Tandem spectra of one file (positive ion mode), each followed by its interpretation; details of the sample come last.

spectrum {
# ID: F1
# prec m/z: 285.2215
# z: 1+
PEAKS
> 285.221 100 C20H29O+ (precursor)
> 267.211 48 C20H27+ (loss of H2O)
> 241.195 7 C18H25+ (loss of C2H4O)
> 225.164 6 C17H21+ (loss of C3H8O)
> 215.143 3 C15H19O+ (loss of C5H10)
> 213.164 2 C16H21+ (loss of C4H8O)
> 211.148 6 C16H19+ (loss of C4H10O)
> 201.164 9 C15H21+ (loss of C5H8O)
> 201.127 10 C14H17O+ (loss of C6H12)
> 199.148 4 C15H19+ (loss of C5H10O)
> 197.133 15 C15H17+ (loss of C5H12O)
> 187.148 4 C14H19+ (loss of C6H10O)
> 185.132 6 C14H17+
> 183.117 31 C14H15+
> 173.133 6 C13H17+
> 173.096 3 C12H13O+
> 171.117 9 C13H15+
> 169.101 13 C13H13+
> 159.117 5 C12H15+
> 159.081 5 C11H11O+
> 157.101 10 C12H13+
> 155.086 8 C12H11+
> 145.101 11 C11H13+
> 143.086 9 C11H11+
> 141.070 16 C11H9+
> 131.086 24 C10H11+
> 129.070 20 C10H9+
> 117.070 19 C9H9+
> 105.070 5 C8H9+
> 95.085 4 C7H11+
> 91.054 3 C7H7+
> 85.101 4 C6H13+
> 81.070 5 C6H9+
> 69.070 3 C5H9+
> 67.055 5 C5H7+
> 57.070 6 C4H9+
}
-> Ion formula C20H29O+; adduct and structure open. (p = 1.00). tR 466 s.

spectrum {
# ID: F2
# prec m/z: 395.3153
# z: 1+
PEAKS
> 395.310 20
> 377.306 97 C24H41O3+ (loss of H2O)
> 354.270 16
> 349.274 96 C22H37O3+ (loss of C2H6O)
> 331.263 100 C22H35O2+ (loss of C2H8O2)
> 303.267 28 C21H35O+ (loss of C3H8O3)
> 293.211 17 C18H29O3+
> 251.200 26 C16H27O2+
> 191.143 13 C13H19O+
> 179.143 73 C12H19O+
> 161.133 12 C12H17+
> 159.117 10 C12H15+
> 153.128 11 C10H17O+
> 149.132 16 C11H17+
> 149.096 10 C10H13O+
> 145.100 11 C11H13+
> 135.117 13 C10H15+
> 135.080 10 C9H11O+
> 133.101 18
> 123.117 17 C9H15+
> 123.081 26 C8H11O+
> 121.101 17
> 119.085 14 C9H11+
> 109.101 19 C8H13+
> 107.086 15 C8H11+
> 99.080 25 C6H11O+
> 95.086 26 C7H11+
> 93.070 13 C7H9+
> 85.029 12 C4H5O2+
> 83.086 13 C6H11+
> 81.070 30 C6H9+
> 71.086 25 C5H11+
> 69.070 24 C5H9+
> 67.054 12 C5H7+
> 57.070 12 C4H9+
> 55.055 12 C4H7+
}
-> Ion formula C24H43O4+; adduct and structure open. (p = 0.97). tR 466 s.

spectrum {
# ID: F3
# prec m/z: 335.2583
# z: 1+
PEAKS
> 335.257 56 C21H35O3+ (precursor)
> 317.247 7
> 219.175 3 C15H23O+
> 205.159 10 C14H21O+
> 173.132 2 C13H17+
> 165.127 100 C11H17O+
> 161.133 2
> 159.117 3 C12H15+
> 149.096 2 C10H13O+
> 147.117 3 C11H15+
> 145.101 3 C11H13+
> 135.117 3 C10H15+
> 133.100 2
> 131.085 3 C10H11+
> 123.117 2 C9H15+
> 121.101 2
> 121.064 2
> 119.085 3 C9H11+
> 109.101 6 C8H13+
> 109.065 7 C7H9O+
> 107.085 5 C8H11+
> 99.080 7 C6H11O+
> 97.065 2 C6H9O+
> 95.085 13 C7H11+
> 95.049 6
> 93.070 4 C7H9+
> 91.054 3 C7H7+
> 85.065 2 C5H9O+
> 83.086 3 C6H11+
> 81.070 14 C6H9+
> 79.054 5 C6H7+
> 71.086 12 C5H11+
> 69.070 4 C5H9+
> 67.054 7 C5H7+
> 57.070 2 C4H9+
> 55.055 2 C4H7+
}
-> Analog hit: FA 17:2;O | [M+H-H2O]+ | delta +70.0419 | +C4H6O. (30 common, 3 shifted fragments) Ion formula C21H35O3+. The scaffold is a hypothesis. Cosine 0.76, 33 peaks. tR 467 s.

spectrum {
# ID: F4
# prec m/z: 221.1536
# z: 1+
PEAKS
> 221.154 100 C14H21O2+ (precursor)
> 203.143 25 C14H19O+ (loss of H2O)
> 185.132 17 C14H17+ (loss of 2 H2O)
> 175.148 12 C13H19+ (loss of CH2O2)
> 175.112 4 C12H15O+ (loss of C2H6O)
> 165.091 2 C10H13O2+ (loss of C4H8)
> 161.133 39 C12H17+ (loss of C2H4O2)
> 161.097 3 C11H13O+ (loss of C3H8O)
> 159.117 4 C12H15+ (loss of C2H6O2)
> 157.101 2 C12H13+ (loss of C2H8O2)
> 147.117 3 C11H15+ (loss of C3H6O2)
> 147.080 2 C10H11O+ (loss of C4H10O)
> 143.086 3 C11H11+ (loss of C3H10O2)
> 139.076 2 C8H11O2+ (loss of C6H10)
> 137.096 1
> 135.080 1
> 133.101 6
> 131.085 2 C10H11+ (loss of C4H10O2)
> 129.070 1
> 121.101 13
> 121.065 3 C8H9O+
> 119.086 15 C9H11+
> 117.070 2 C9H9+
> 109.101 1
> 107.085 10 C8H11+
> 105.070 7 C8H9+
> 95.086 7 C7H11+
> 93.070 13 C7H9+
> 91.054 3 C7H7+
> 85.065 3 C5H9O+
> 83.086 2 C6H11+
> 81.070 9 C6H9+
> 79.054 6 C6H7+
> 69.070 2 C5H9+
> 67.055 5 C5H7+
> 55.055 1
}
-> Ion formula C14H21O2+; adduct and structure open. (p = 1.00). tR 472 s.

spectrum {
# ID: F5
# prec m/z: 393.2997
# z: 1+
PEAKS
> 393.300 72 C24H41O4+ (precursor)
> 375.290 10 C24H39O3+ (loss of H2O)
> 365.306 20 C23H41O3+ (loss of CO)
> 347.258 100 C22H35O3+ (loss of C2H6O)
> 329.248 7 C22H33O2+ (loss of C2H8O2)
> 319.263 26 C21H35O2+ (loss of C3H6O2)
> 305.247 96 C20H33O2+ (loss of C4H8O2)
> 221.190 8 C15H25O+
> 183.138 7 C11H19O2+
> 181.122 12 C11H17O2+
> 179.143 6 C12H19O+
> 165.127 7 C11H17O+
> 163.112 8 C11H15O+
> 153.128 7 C10H17O+
> 147.117 8 C11H15+
> 145.101 6 C11H13+
> 137.060 11 C8H9O2+
> 135.117 20 C10H15+
> 135.080 8 C9H11O+
> 133.101 6
> 125.060 7 C7H9O2+
> 123.080 6 C8H11O+
> 121.101 10
> 119.085 7 C9H11+
> 111.044 15 C6H7O2+
> 109.101 8 C8H13+
> 109.065 6 C7H9O+
> 107.086 16 C8H11+
> 97.065 8 C6H9O+
> 95.086 18 C7H11+
> 93.070 11 C7H9+
> 85.065 12 C5H9O+
> 81.070 20 C6H9+
> 69.070 13 C5H9+
> 67.055 9 C5H7+
> 57.070 10 C4H9+
}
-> Ion formula C24H41O4+; adduct and structure open. (p = 0.92). tR 473 s.

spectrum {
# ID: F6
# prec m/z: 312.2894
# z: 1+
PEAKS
> 312.290 19 C19H38NO2+ (precursor)
> 280.235 4
> 211.206 2
> 184.141 3
> 183.138 3
> 142.131 2
> 141.127 4 C9H17O+
> 123.117 5 C9H15+
> 121.101 2
> 109.101 9 C8H13+
> 102.091 100 C5H12NO+
> 97.101 4 C7H13+
> 95.086 14 C7H11+
> 93.070 2
> 85.101 9 C6H13+
> 85.065 3
> 84.081 7 C5H10N+
> 83.086 5 C6H11+
> 81.070 10 C6H9+
> 74.060 34 C3H8NO+
> 72.081 3
> 71.086 17 C5H11+
> 69.070 6 C5H9+
> 67.055 6 C5H7+
> 57.070 18 C4H9+
}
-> Ion formula C19H38NO2+; adduct and structure open. (p = 0.96). tR 473 s.

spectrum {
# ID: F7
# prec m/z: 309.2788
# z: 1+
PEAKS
> 309.279 12 C20H37O2+ (precursor)
> 263.237 84 C18H31O+ (loss of C2H6O)
> 245.226 100 C18H29+ (loss of C2H8O2)
> 221.227 11 C16H29+ (loss of C4H8O2)
> 189.164 12
> 175.148 25
> 165.164 14 C12H21+
> 163.148 19 C12H19+
> 161.132 33 C12H17+
> 151.148 13 C11H19+
> 151.112 14 C10H15O+
> 149.132 37 C11H17+
> 147.117 34 C11H15+
> 137.132 14 C10H17+
> 135.117 28 C10H15+
> 133.101 38
> 123.117 33 C9H15+
> 121.101 37
> 119.086 29 C9H11+
> 111.117 18 C8H15+
> 109.101 52 C8H13+
> 107.085 24 C8H11+
> 105.070 18 C8H9+
> 97.101 43 C7H13+
> 97.065 20 C6H9O+
> 95.086 80 C7H11+
> 93.070 27 C7H9+
> 91.054 14 C7H7+
> 83.086 65 C6H11+
> 81.070 76 C6H9+
> 79.054 14 C6H7+
> 71.086 25
> 69.070 58
> 67.055 34
> 57.070 32
> 55.055 24
}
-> FA 18:2 ethyl ester, C20H36O2, [M+H]+ (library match). tR 474 s.

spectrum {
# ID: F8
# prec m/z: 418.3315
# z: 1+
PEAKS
> 372.326 3
> 350.215 11
> 287.237 25 C20H31O+
> 269.226 17 C20H29+
> 259.242 4 C19H31+
> 245.227 5 C18H29+
> 243.211 3
> 203.180 19 C15H23+
> 199.148 4
> 189.163 8 C14H21+
> 189.127 3
> 185.132 7 C14H17+
> 175.149 5 C13H19+
> 175.111 3
> 171.117 7 C13H15+
> 161.133 4
> 159.117 3
> 157.101 3
> 147.117 5 C11H15+
> 145.101 4 C11H13+
> 133.101 9
> 132.102 78 C6H14NO2+
> 131.085 6 C10H11+
> 121.101 7
> 119.086 11 C9H11+
> 109.101 4
> 107.086 4
> 105.070 7 C8H9+
> 95.086 7 C7H11+
> 93.070 6 C7H9+
> 91.054 6 C7H7+
> 86.097 100 C5H12N+
> 81.070 7 C6H9+
> 79.054 4
> 69.070 4 C5H9+
> 67.055 7 C5H7+
}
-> Likely formula C26H43NO3 ([M+H]+, ion C26H44NO3+). Class: Carboxylic acids and derivatives. (p = 0.96). tR 474 s.

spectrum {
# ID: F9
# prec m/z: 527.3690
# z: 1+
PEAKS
> 481.363 6 C27H49N2O5+ (loss of CH2O2)
> 464.339 8
> 446.326 16 C27H44NO4+ (loss of CH7NO3)
> 418.331 5 C26H44NO3+
> 331.299 29 C23H39O+
> 321.315 28 C22H41O+
> 303.305 32 C22H39+
> 293.321 10 C21H41+
> 218.030 6 C7H8NO7+
> 200.056 6 C8H10NO5+
> 163.148 7 C12H19+
> 149.132 11 C11H17+
> 135.117 7 C10H15+
> 133.061 48 C4H9N2O3+
> 125.132 25 C9H17+
> 123.117 6 C9H15+
> 121.101 10
> 116.034 7 C4H6NO3+
> 111.117 58 C8H15+
> 109.101 15 C8H13+
> 107.086 15 C8H11+
> 97.101 83 C7H13+
> 95.086 27 C7H11+
> 93.070 6 C7H9+
> 88.039 72 C3H6NO2+
> 87.055 31 C3H7N2O+
> 85.101 26 C6H13+
> 83.086 69 C6H11+
> 81.070 17 C6H9+
> 74.024 7 C2H4NO2+
> 71.086 36 C5H11+
> 70.029 7 C3H4NO+
> 69.070 100 C5H9+
> 67.055 8 C5H7+
> 57.070 45 C4H9+
> 55.055 24 C4H7+
}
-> Precursor ion composition C28H51N2O7+; no structure assigned. tR 474 s.

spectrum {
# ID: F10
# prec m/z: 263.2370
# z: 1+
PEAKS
> 263.237 100 C18H31O+ (precursor)
> 245.226 56 C18H29+ (loss of H2O)
> 189.164 9 C14H21+ (loss of C4H10O)
> 175.148 13 C13H19+ (loss of C5H12O)
> 165.164 7 C12H21+ (loss of C6H10O)
> 163.148 13 C12H19+
> 161.133 19 C12H17+
> 151.148 5 C11H19+
> 149.132 13 C11H17+
> 147.117 19 C11H15+
> 137.132 7 C10H17+
> 137.097 5 C9H13O+
> 135.117 18 C10H15+
> 133.101 26
> 123.117 19 C9H15+
> 121.101 21
> 119.086 16 C9H11+
> 109.101 40 C8H13+
> 107.085 15 C8H11+
> 105.070 11 C8H9+
> 99.080 6 C6H11O+
> 97.101 6 C7H13+
> 97.065 5 C6H9O+
> 95.086 57 C7H11+
> 93.070 17 C7H9+
> 91.054 7 C7H7+
> 85.101 5 C6H13+
> 85.065 5 C5H9O+
> 83.086 9 C6H11+
> 81.070 54 C6H9+
> 79.054 9 C6H7+
> 71.086 10 C5H11+
> 69.070 9 C5H9+
> 67.055 27 C5H7+
> 57.070 12 C4H9+
> 55.055 5 C4H7+
}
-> Ion formula C18H31O+; adduct and structure open. Class: Fatty Acyls. (p = 1.00). tR 475 s.

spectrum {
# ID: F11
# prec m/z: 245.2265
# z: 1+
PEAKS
> 245.226 100 C18H29+ (precursor)
> 217.195 2 C16H25+ (loss of C2H4)
> 203.180 6 C15H23+ (loss of C3H6)
> 189.164 11 C14H21+ (loss of C4H8)
> 185.132 2
> 177.164 3 C13H21+ (loss of C5H8)
> 175.148 18 C13H19+ (loss of C5H10)
> 163.148 10 C12H19+ (loss of C6H10)
> 161.133 27 C12H17+ (loss of C6H12)
> 151.149 3 C11H19+ (loss of C7H10)
> 149.132 12 C11H17+ (loss of C7H12)
> 147.117 23 C11H15+ (loss of C7H14)
> 137.132 3 C10H17+
> 135.117 11 C10H15+
> 133.101 27
> 131.086 3 C10H11+
> 123.117 5 C9H15+
> 121.101 16
> 119.086 18 C9H11+
> 117.069 2 C9H9+
> 109.101 8 C8H13+
> 107.086 11 C8H11+
> 105.070 14 C8H9+
> 97.101 1 C7H13+
> 95.086 14 C7H11+
> 93.070 11 C7H9+
> 91.054 12 C7H7+
> 86.097 1
> 83.086 4 C6H11+
> 81.070 16 C6H9+
> 79.055 6 C6H7+
> 71.086 4 C5H11+
> 69.070 6 C5H9+
> 67.055 9 C5H7+
> 57.070 4 C4H9+
> 55.055 3 C4H7+
}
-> Ion formula C18H29+; adduct and structure open. (p = 1.00). tR 477 s.

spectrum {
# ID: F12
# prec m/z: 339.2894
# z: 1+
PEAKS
> 339.290 100 C21H39O3+ (precursor)
> 265.252 18 C18H33O+ (loss of C3H6O2)
> 247.241 11 C18H31+ (loss of C3H8O3)
> 205.195 3 C15H25+
> 191.178 3
> 165.162 2
> 163.148 4 C12H19+
> 151.148 4 C11H19+
> 149.133 10 C11H17+
> 139.112 4 C9H15O+
> 137.133 3 C10H17+
> 135.117 19 C10H15+
> 133.101 2
> 125.096 5 C8H13O+
> 123.117 8 C9H15+
> 121.101 24
> 111.117 13 C8H15+
> 111.081 7 C7H11O+
> 109.101 23 C8H13+
> 107.086 12 C8H11+
> 99.081 3 C6H11O+
> 97.101 35 C7H13+
> 97.065 7 C6H9O+
> 95.086 40 C7H11+
> 93.070 15 C7H9+
> 85.101 10 C6H13+
> 85.065 3 C5H9O+
> 83.086 44 C6H11+
> 81.070 37 C6H9+
> 79.054 7 C6H7+
> 71.086 14 C5H11+
> 69.070 54 C5H9+
> 67.055 23 C5H7+
> 57.070 19 C4H9+
> 57.034 18 C3H5O+
> 55.055 23 C4H7+
}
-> Ion formula C21H39O3+; adduct and structure open. Class: Glycerolipids. (p = 1.00). tR 478 s.

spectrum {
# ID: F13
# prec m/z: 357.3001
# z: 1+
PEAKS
> 339.288 22 C21H39O3+ (loss of H2O)
> 311.238 25
> 265.252 38 C18H33O+ (loss of C3H8O3)
> 247.242 64 C18H31+
> 177.164 19 C13H21+
> 171.117 16 C13H15+
> 163.148 29 C12H19+
> 149.132 39 C11H17+
> 145.101 21 C11H13+
> 135.117 88 C10H15+
> 133.101 15
> 131.086 27 C10H11+
> 129.070 16 C10H9+
> 123.117 18 C9H15+
> 121.101 100
> 119.085 15 C9H11+
> 118.086 13
> 117.070 31 C9H9+
> 111.117 18 C8H15+
> 109.101 61 C8H13+
> 107.086 47 C8H11+
> 97.101 41 C7H13+
> 97.065 21 C6H9O+
> 95.086 84 C7H11+
> 93.070 46 C7H9+
> 91.054 16 C7H7+
> 85.101 15 C6H13+
> 83.086 59 C6H11+
> 81.070 71 C6H9+
> 79.054 20 C6H7+
> 72.081 19
> 71.086 19 C5H11+
> 69.070 48 C5H9+
> 67.055 40 C5H7+
> 57.070 28 C4H9+
> 55.055 24 C4H7+
}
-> Lipid MG 18:1 (C21H40O4, [M+H]+); chains and positions are not fixed. (p = 0.94). tR 478 s.

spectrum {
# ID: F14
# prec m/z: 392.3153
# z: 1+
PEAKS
> 392.318 100 C24H42NO3+ (precursor)
> 374.313 5
> 374.271 2
> 306.243 7 C19H32NO2+ (loss of C5H10O)
> 192.174 15 C13H22N+
> 165.128 3 C11H17O+
> 136.112 10 C9H14N+
> 122.096 13 C8H12N+
> 109.101 2 C8H13+
> 109.065 2 C7H9O+
> 107.086 3 C8H11+
> 95.086 5 C7H11+
> 90.063 3
> 89.060 6
> 88.118 2
> 85.101 2 C6H13+
> 83.086 2 C6H11+
> 71.086 5 C5H11+
> 69.070 4 C5H9+
> 67.054 3 C5H7+
> 57.070 4 C4H9+
}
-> Ion formula C24H42NO3+; adduct and structure open. (p = 0.96). tR 480 s.

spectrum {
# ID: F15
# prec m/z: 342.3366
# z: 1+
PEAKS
> 342.336 13 C21H44NO2+ (precursor)
> 104.107 100 C5H14NO+
> 95.086 3 C7H11+
> 86.096 14 C5H12N+
> 71.086 2 C5H11+
> 69.070 12 C5H9+
> 57.070 3 C4H9+
}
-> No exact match. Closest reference: Palmitoylethanolamide, CCCCCCCCCCCCCCCC(=O)NCCO ([M+H]+ 300.2897), shifted by +42.0470 (+C3H6). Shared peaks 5, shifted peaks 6. Formula C21H43NO2, [M+H]+. Most simply C3H6 more (longer chain), position undetermined. Treat the relationship as a lead only. tR 480 s.

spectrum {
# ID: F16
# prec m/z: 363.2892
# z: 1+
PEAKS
> 363.289 100 C23H39O3+ (precursor)
> 331.263 6 C22H35O2+ (loss of CH4O)
> 317.247 52 C21H33O2+ (loss of C2H6O)
> 307.227 5 C19H31O3+ (loss of C4H8)
> 289.252 8 C20H33O+ (loss of C3H6O2)
> 179.143 100 C12H19O+
> 177.127 7 C12H17O+
> 165.127 68 C11H17O+
> 163.112 6 C11H15O+
> 161.132 9 C12H17+
> 159.117 4 C12H15+
> 149.133 4 C11H17+
> 147.117 8 C11H15+
> 145.101 5 C11H13+
> 135.117 5 C10H15+
> 135.080 6 C9H11O+
> 133.101 8
> 123.117 5 C9H15+
> 123.080 16 C8H11O+
> 121.101 7
> 121.065 5 C8H9O+
> 119.086 11 C9H11+
> 109.101 6 C8H13+
> 109.065 18 C7H9O+
> 107.085 9 C8H11+
> 105.070 9 C8H9+
> 99.080 7 C6H11O+
> 95.086 13 C7H11+
> 95.049 5 C6H7O+
> 93.070 10 C7H9+
> 83.086 5 C6H11+
> 81.070 15 C6H9+
> 79.054 4 C6H7+
> 71.086 10 C5H11+
> 69.070 11 C5H9+
> 67.055 7 C5H7+
}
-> Ion formula C23H39O3+; adduct and structure open. (p = 0.92). tR 481 s.

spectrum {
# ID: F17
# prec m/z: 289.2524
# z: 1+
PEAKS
> 289.252 100 C20H33O+ (precursor)
> 271.241 3
> 201.163 4
> 191.178 4
> 189.164 5 C14H21+
> 177.163 4 C13H21+
> 177.127 12 C12H17O+
> 175.149 4
> 161.133 4 C12H17+
> 159.117 5 C12H15+
> 147.117 5 C11H15+
> 145.102 3 C11H13+
> 135.080 4 C9H11O+
> 133.101 3
> 121.101 4
> 121.065 7 C8H9O+
> 119.086 4 C9H11+
> 109.101 4 C8H13+
> 109.065 3 C7H9O+
> 107.086 5 C8H11+
> 105.070 6 C8H9+
> 95.085 7 C7H11+
> 93.070 5 C7H9+
> 91.054 3 C7H7+
> 83.086 8 C6H11+
> 81.070 8 C6H9+
> 79.054 4 C6H7+
> 69.070 10 C5H9+
> 67.055 3 C5H7+
> 57.070 3 C4H9+
}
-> Ion formula C20H33O+; adduct and structure open. (p = 1.00). tR 483 s.

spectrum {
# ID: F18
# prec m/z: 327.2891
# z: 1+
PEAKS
> 327.290 100 C20H39O3+ (precursor)
> 309.220 8
> 271.262 7 C17H35O2+ (loss of C3H4O)
> 253.253 6 C17H33O+ (loss of C3H6O2)
> 239.180 5
> 225.163 4
> 199.148 8
> 185.133 4
> 171.116 10
> 157.101 9
> 155.085 5
> 145.101 9 C11H13+
> 143.086 7
> 133.101 7
> 129.070 6
> 123.940 4
> 123.117 13 C9H15+
> 121.101 7
> 119.085 6 C9H11+
> 117.070 4 C9H9+
> 109.101 22 C8H13+
> 105.070 9 C8H9+
> 97.101 18 C7H13+
> 95.086 46 C7H11+
> 93.070 8 C7H9+
> 91.055 4 C7H7+
> 89.060 4
> 85.101 40 C6H13+
> 83.086 25 C6H11+
> 81.070 36 C6H9+
> 71.086 52 C5H11+
> 69.070 16 C5H9+
> 67.055 15 C5H7+
> 57.070 71 C4H9+
> 57.034 17 C3H5O+
> 55.055 13 C4H7+
}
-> Ion formula C20H39O3+; adduct and structure open. Class: Glycerolipids. (p = 1.00). tR 483 s.

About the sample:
Source given for the study: environmental samples
Mass spectrometer: Q Exactive
Preparation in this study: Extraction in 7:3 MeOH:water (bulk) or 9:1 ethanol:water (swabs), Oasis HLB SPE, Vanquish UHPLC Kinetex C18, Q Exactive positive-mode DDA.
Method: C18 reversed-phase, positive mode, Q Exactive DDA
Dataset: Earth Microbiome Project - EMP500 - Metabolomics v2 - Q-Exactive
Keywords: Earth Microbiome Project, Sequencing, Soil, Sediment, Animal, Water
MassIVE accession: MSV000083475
